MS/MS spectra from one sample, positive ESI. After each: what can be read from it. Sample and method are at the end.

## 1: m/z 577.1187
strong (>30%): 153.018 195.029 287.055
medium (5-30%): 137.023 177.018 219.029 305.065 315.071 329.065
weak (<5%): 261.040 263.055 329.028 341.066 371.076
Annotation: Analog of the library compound (O=C(OC1C(c2c(O)cc(O)c(C(=O)c3ccc(O)cc3)c2O)OC(CO)C(O)C1O)c1cc(O)c(O)c(O)c1); mass difference +15.9949, +O. That gives C26H24O15 ([M+H]+). Reads as an extra oxygen (hydroxylated or oxidized form). The formula is firmer than the structure. tR 211 s.
Fragment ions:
  371.076 = C19H15O8+
  341.066 = C18H13O7+
  329.065 = C17H13O7+
  329.028 = C16H9O8+
  315.071 = C13H15O9+
  305.065 = C15H13O7+
  287.055 = C15H11O6+
  263.055 = C13H11O6+
  219.029 = C11H7O5+
  195.029 = C9H7O5+
  177.018 = C9H5O4+
  153.018 = C7H5O4+
  137.023 = C7H5O3+

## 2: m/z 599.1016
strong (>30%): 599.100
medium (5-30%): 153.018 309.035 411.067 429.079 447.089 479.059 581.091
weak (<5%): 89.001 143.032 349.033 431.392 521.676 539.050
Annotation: C26H24NaO15+; most likely C26H24O15 as [M+Na]+. No structure assigned. Class: Organooxygen compounds. tR 212 s.
Structure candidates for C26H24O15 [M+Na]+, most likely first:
  O=C(OC1C(c2c(O)cc(O)c(C(=O)c3ccc(O)c(O)c3)c2O)OC(CO)C(O)C1O)c1cc(O)c(O)c(O)c1 (in silico): 0.14
  other: 0.86
Fragment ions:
  599.100 = C26H24NaO15+ precursor
  581.091 = C26H22NaO14+ loss of H2O
  447.089 = C19H20NaO11+
  429.079 = C19H18NaO10+
  411.067 = C19H16NaO9+
  153.018 = C7H5O4+
  143.032 = C4H8NaO4+

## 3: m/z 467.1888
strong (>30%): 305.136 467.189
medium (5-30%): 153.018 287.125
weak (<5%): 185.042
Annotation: C21H32NaO10+; most likely C21H32O10 as [M+Na]+. No structure assigned. tR 220 s.
Fragment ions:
  467.189 = C21H32NaO10+ precursor
  305.136 = C15H22NaO5+
  287.125 = C15H20NaO4+
  153.018 = C7H5O4+

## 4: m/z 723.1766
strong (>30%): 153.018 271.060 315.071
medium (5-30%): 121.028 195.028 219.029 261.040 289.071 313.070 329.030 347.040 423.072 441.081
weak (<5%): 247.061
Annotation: C32H35O19+; most likely C32H34O19 as [M+H]+. No structure assigned. Class: Organooxygen compounds. tR 226 s.
Structure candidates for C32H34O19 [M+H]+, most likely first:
  O=C(OC1C(c2c(OC3OC(CO)C(O)C(O)C3O)cc(O)c(C(=O)c3ccc(O)cc3)c2O)OC(CO)C(O)C1O)c1cc(O)c(O)c(O)c1 (in silico): 0.04
  O=C(OC1C(c2c(O)cc(O)c(C(=O)c3ccc(O)cc3)c2O)OC(CO)C(O)C1O)c1cc(O)c(O)c(OC2OC(CO)C(O)C(O)C2O)c1 (in silico): 0.03
  O=C(OC1C(c2c(O)cc(O)c(C(=O)c3ccc(O)cc3)c2O)OC(CO)C(O)C1O)c1cc(O)c(OC2OC(CO)C(O)C(O)C2O)c(O)c1 (in silico): 0.03
  other: 0.90
Fragment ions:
  441.081 = C22H17O10+
  423.072 = C22H15O9+
  347.040 = C16H11O9+
  329.030 = C16H9O8+
  315.071 = C13H15O9+
  313.070 = C17H13O6+
  289.071 = C15H13O6+
  271.060 = C15H11O5+
  261.040 = C13H9O6+
  247.061 = C13H11O5+
  219.029 = C11H7O5+
  195.028 = C9H7O5+
  153.018 = C7H5O4+
  121.028 = C7H5O2+

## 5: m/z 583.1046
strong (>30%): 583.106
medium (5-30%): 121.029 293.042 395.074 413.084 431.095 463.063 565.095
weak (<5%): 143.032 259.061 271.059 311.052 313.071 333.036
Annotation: Level 3: C26H24O14 | [M+Na]+ | C(O)C1OC(c2c(O)cc(O)c(C(=O)c3ccc(O)cc3)c2O)C(OC(=O)c2cc(O)c(O)c(O)c2)C(O)C1O or isomer. tR 234 s.
Fragment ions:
  583.106 = C26H24NaO14+ precursor
  565.095 = C26H22NaO13+ loss of H2O
  463.063 = C22H16NaO10+
  431.095 = C19H20NaO10+
  413.084 = C19H18NaO9+
  395.074 = C19H16NaO8+
  333.036 = C17H10NaO6+
  313.071 = C17H13O6+
  311.052 = C15H12NaO6+
  293.042 = C15H10NaO5+
  271.059 = C15H11O5+
  143.032 = C4H8NaO4+
  121.029 = C7H5O2+

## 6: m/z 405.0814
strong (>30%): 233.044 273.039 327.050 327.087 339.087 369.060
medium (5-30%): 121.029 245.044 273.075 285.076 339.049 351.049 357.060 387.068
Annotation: Composition C19H17O10+; not identified further. tR 237 s.
Fragment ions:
  369.060 = C19H13O8+ loss of 2 H2O
  357.060 = C18H13O8+ loss of CH4O2
  351.049 = C19H11O7+ loss of 3 H2O
  339.049 = C18H11O7+ loss of CH6O3
  327.087 = C18H15O6+ loss of CH2O4
  327.050 = C17H11O7+ loss of C2H6O3
  285.076 = C16H13O5+
  273.075 = C15H13O5+
  273.039 = C14H9O6+
  245.044 = C13H9O5+
  233.044 = C12H9O5+
  121.029 = C7H5O2+

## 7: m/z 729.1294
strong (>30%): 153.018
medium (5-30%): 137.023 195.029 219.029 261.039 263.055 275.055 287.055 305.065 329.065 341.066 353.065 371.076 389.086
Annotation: C33H29O19+; most likely C33H28O19 as [M+H]+. No structure assigned. Class: Organooxygen compounds. tR 238 s.
Fragment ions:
  389.086 = C19H17O9+
  371.076 = C19H15O8+
  353.065 = C19H13O7+
  341.066 = C18H13O7+
  329.065 = C17H13O7+
  305.065 = C15H13O7+
  287.055 = C15H11O6+
  275.055 = C14H11O6+
  263.055 = C13H11O6+
  261.039 = C13H9O6+
  219.029 = C11H7O5+
  195.029 = C9H7O5+
  153.018 = C7H5O4+
  137.023 = C7H5O3+

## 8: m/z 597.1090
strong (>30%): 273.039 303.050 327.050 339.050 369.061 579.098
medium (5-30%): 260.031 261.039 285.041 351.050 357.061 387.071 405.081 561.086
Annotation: Ion formula probably C25H25O17+. tR 242 s.
Fragment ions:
  579.098 = C25H23O16+ loss of H2O
  561.086 = C25H21O15+ loss of 2 H2O
  405.081 = C19H17O10+
  387.071 = C19H15O9+
  369.061 = C19H13O8+
  357.061 = C18H13O8+
  351.050 = C19H11O7+
  339.050 = C18H11O7+
  327.050 = C17H11O7+
  303.050 = C15H11O7+
  273.039 = C14H9O6+
  261.039 = C13H9O6+
  260.031 = C13H8O6+•

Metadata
Sample origin: Mangifera indica
MS platform: Orbitrap Fusion
Material: leaf
Setting: botanical garden, adult live plants
Title: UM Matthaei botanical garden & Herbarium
